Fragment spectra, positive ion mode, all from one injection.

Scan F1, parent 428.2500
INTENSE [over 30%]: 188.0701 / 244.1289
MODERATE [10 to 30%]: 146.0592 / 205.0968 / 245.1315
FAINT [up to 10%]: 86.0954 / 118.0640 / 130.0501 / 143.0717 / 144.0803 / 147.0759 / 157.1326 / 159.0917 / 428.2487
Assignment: Likely formula C19H33N5O6 ([M+H]+, ion C19H34N5O6+). Likely class: Polypeptides. Retention time: 0.8 min.
Candidates for C19H33N5O6 [M+H]+, with the chance of each: CC(C)CC(NC(=O)C(C)N)C(=O)N1CCCC1C(=O)NC(CCC(N)=O)C(=O)O (in silico) (0.13); CCC(C)C(NC(=O)C(C)N)C(=O)N1CCCC1C(=O)NC(CCC(N)=O)C(=O)O (in silico) (0.08); something else (0.79)

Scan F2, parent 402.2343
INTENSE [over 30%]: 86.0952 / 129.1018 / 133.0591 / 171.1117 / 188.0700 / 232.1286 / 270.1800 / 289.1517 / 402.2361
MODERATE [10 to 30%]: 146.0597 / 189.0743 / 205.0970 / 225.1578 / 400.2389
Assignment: Fragment formulas: 188.0700 C11H10NO2+, 133.0591 C4H9N2O3+, 86.0952 C5H12N+. Likely formula C17H31N5O6 ([M+H]+, ion C17H32N5O6+). Likely class: Polypeptides. Retention time: 0.8 min.
Candidates for C17H31N5O6 [M+H]+, with the chance of each: CCC(C)C(N)C(=O)NCC(=O)NC(C(=O)NC(CC(N)=O)C(=O)O)C(C)C (in silico) (0.07); CC(C)CC(N)C(=O)NCC(=O)NC(C(=O)NC(CC(N)=O)C(=O)O)C(C)C (in silico) (0.05); something else (0.88)

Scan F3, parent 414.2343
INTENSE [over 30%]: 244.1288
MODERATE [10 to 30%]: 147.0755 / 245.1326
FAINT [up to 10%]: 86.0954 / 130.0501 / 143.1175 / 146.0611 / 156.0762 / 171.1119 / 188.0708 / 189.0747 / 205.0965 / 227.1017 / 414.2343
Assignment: Likely formula C18H31N5O6 ([M+H]+, ion C18H32N5O6+). Likely class: Polypeptides. Retention time: 0.8 min.
Candidates for C18H31N5O6 [M+H]+, with the chance of each: CCC(C)C(NC(=O)CN)C(=O)N1CCCC1C(=O)NC(CCC(N)=O)C(=O)O (in silico) (0.11); CC(C)CC(NC(=O)CN)C(=O)N1CCCC1C(=O)NC(CCC(N)=O)C(=O)O (in silico) (0.05); something else (0.84)

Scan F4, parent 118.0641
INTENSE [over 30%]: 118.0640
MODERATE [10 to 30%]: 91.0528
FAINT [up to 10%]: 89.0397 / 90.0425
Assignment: Composition C8H8N+; not identified further. Retention time: 0.8 min.

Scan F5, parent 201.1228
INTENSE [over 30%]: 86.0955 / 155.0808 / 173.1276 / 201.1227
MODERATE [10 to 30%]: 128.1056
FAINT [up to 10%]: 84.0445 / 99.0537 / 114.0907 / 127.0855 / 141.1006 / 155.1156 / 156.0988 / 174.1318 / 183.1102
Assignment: Likely formula C9H16N2O3 ([M+H]+, ion C9H17N2O3+). Likely class: Carboxylic acids and derivatives. Retention time: 0.9 min.
Candidates for C9H16N2O3 [M+H]+, with the chance of each: CC(C)CC1N=C(O)C(CO)N=C1O (0.32); Cyclo-(Ile-Ser), CCC(C)C1NC(=O)C(CO)NC1=O (0.15); 1,3-diethyl-6-(hydroxymethyl)piperazine-2,5-dione, CCC1NC(=O)C(CO)N(CC)C1=O (0.06); something else (0.47)

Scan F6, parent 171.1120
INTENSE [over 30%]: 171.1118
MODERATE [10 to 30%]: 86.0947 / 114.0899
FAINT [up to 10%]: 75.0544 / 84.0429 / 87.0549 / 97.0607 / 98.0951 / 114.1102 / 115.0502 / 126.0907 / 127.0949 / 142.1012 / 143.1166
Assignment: Fragment formulas: 143.1166 C7H15N2O+, 126.0907 C7H12NO+, 114.0899 C6H12NO+, 98.0951 C6H12N+, 87.0549 C3H7N2O+, 86.0947 C5H12N+. Likely formula C8H14N2O2 ([M+H]+, ion C8H15N2O2+). Likely class: Carboxylic acids and derivatives. Retention time: 0.9 min.
Candidates for C8H14N2O2 [M+H]+, with the chance of each: 3-(2-methylpropyl)piperazine-2,5-dione, CC(C)CC1NC(=O)CNC1=O (0.19); CCC(C)C1NC(=O)CNC1=O (0.15); something else (0.66)

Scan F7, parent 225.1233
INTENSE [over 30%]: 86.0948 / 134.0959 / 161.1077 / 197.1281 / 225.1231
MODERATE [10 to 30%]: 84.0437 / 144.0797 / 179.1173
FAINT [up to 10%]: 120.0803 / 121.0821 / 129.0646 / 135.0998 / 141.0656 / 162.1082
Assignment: Peaks explained: 197.1281 C10H17N2O2+, 86.0948 C5H12N+. Composition C11H17N2O3+; not identified further. Likely class: Carboxylic acids and derivatives. Retention time: 1.0 min.

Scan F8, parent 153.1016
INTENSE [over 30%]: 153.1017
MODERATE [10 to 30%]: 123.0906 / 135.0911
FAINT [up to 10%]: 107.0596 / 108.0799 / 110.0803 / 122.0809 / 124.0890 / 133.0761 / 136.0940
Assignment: Fragments: 135.0911 C8H11N2+, 123.0906 C7H11N2+, 107.0596 C6H7N2+. Likely formula C8H12N2O ([M+H]+, ion C8H13N2O+). Retention time: 1.0 min.
Candidates for C8H12N2O [M+H]+, with the chance of each: 2-(3,6-dimethylpyrazin-2-yl)ethanol, Cc1cnc(C)c(CCO)n1 (0.30); 2-(5,6-dimethylpyrazin-2-yl)ethanol, Cc1ncc(CCO)nc1C (0.07); Cc1cnc(CCO)c(C)n1 (in silico) (0.06); something else (0.57)

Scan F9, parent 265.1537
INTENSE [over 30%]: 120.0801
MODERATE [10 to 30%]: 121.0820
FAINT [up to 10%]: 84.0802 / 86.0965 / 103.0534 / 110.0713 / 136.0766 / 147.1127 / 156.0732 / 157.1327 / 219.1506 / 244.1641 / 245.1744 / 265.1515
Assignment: Peaks explained: 120.0801 C8H10N+, 103.0534 C8H7+, 86.0965 C5H12N+. [M+H]+ of C14H20N2O3: Phenylalanylvaline, CC(C)C(NC(=O)C(N)Cc1ccccc1)C(=O)O, or an isomer much like it. Likely class: Carboxylic acids and derivatives. Retention time: 1.0 min.
Candidates for C14H20N2O3 [M+H]+, with the chance of each: Phenylalanylvaline, CC(C)C(NC(=O)C(N)Cc1ccccc1)C(=O)O (0.92); something else (0.08)

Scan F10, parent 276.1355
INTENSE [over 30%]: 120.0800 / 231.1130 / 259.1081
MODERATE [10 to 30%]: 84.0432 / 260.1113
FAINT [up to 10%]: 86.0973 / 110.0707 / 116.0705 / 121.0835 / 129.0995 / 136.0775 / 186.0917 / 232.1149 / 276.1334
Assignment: Composition C14H18N3O3+; not identified further. Likely class: Carboxylic acids and derivatives. Retention time: 1.1 min.
Candidates for C14H17N3O3 [M+H]+, with the chance of each: Cyclo(S-Phe-S-Gln), NC(=O)CCC1NC(=O)C(Cc2ccccc2)NC1=O (0.30); something else (0.70)

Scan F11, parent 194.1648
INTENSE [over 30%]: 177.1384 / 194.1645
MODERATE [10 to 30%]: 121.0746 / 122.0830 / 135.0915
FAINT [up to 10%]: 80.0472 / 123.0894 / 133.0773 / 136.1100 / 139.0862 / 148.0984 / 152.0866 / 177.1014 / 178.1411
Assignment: Likely formula C11H19N3 ([M+H]+, ion C11H20N3+). Likely class: Diazines. Retention time: 1.1 min.

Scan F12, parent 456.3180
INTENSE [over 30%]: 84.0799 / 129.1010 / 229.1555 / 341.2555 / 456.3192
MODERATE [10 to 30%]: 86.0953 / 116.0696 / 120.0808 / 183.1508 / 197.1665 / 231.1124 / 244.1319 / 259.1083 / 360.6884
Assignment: Likely formula C22H41N5O5 ([M+H]+, ion C22H42N5O5+). Retention time: 1.2 min.
Candidates for C22H41N5O5 [M+H]+, with the chance of each: CC(C)CC(NC(=O)C(NC(=O)C(N)CCCCN)C(C)C)C(=O)N1CCCC1C(=O)O (in silico) (0.09); CCC(C)C(NC(=O)C(NC(=O)C(N)CCCCN)C(C)C)C(=O)N1CCCC1C(=O)O (in silico) (0.03); something else (0.88)

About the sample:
Species: Escherichia coli
Instrument: maXis 4G
Run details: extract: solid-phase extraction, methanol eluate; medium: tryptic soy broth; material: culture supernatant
Title: AMG Bloom Attack
